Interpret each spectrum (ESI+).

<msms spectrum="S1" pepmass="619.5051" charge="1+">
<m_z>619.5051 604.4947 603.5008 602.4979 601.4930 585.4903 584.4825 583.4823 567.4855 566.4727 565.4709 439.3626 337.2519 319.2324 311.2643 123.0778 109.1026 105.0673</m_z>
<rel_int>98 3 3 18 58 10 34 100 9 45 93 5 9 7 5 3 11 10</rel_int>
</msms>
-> Ion C37H67N2O5+; neutral C37H66N2O5, RDBE 6; structure open. RT = 1251 s.
Fragment ions: m/z 619.5051 C37H67N2O5+ precursor; m/z 601.4930 C37H65N2O4+ (H2O lost); m/z 583.4823 C37H63N2O3+ (2 H2O lost); m/z 565.4709 C37H61N2O2+ (3 H2O lost); m/z 337.2519 C24H33O+

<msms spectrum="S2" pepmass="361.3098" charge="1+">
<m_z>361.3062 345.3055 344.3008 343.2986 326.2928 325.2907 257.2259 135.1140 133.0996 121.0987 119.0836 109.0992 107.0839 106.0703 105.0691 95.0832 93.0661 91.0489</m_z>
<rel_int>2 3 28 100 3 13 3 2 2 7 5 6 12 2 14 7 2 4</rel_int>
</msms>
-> Tentative composition C24H41O2+. (p = 0.65). RT = 1267 s.
Fragment ions: m/z 361.3062 C24H41O2+ precursor; m/z 343.2986 C24H39O+ (H2O lost); m/z 325.2907 C24H37+ (2 H2O lost); m/z 119.0836 C9H11+; m/z 109.0992 C8H13+; m/z 107.0839 C8H11+; m/z 105.0691 C8H9+

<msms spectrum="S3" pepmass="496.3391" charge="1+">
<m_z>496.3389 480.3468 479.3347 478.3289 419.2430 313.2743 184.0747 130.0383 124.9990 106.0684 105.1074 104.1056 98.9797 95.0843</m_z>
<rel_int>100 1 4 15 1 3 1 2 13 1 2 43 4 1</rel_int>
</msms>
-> Composition C24H51NO7P+; not identified further. Class: Glycerophospholipids. (p = 0.98). RT = 1342 s.
Fragment ions: m/z 496.3389 C24H51NO7P+ precursor; m/z 478.3289 C24H49NO6P+ (H2O lost); m/z 313.2743 C19H37O3+; m/z 124.9990 C2H6O4P+; m/z 104.1056 C5H14NO+

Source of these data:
Organism: Bacillus tequilensis
Acquired on: micrOTOF-Q II
Study design: Marine bacteria isolated from Brazilian waters were grown in A1 liquid medium and extracted with ethyl acetate. The design compares different isolates against a medium-only control.
Preparation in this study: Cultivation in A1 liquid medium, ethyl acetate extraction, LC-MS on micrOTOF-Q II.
Sample metadata: extract: ethyl acetate; method: micrOTOF-Q II; strain: BRB-191; medium: A1 liquid medium; material: bacterial culture extract
Dataset: Marine Bacteria from Sao / Brazil
Tags: Marine, Bacteria
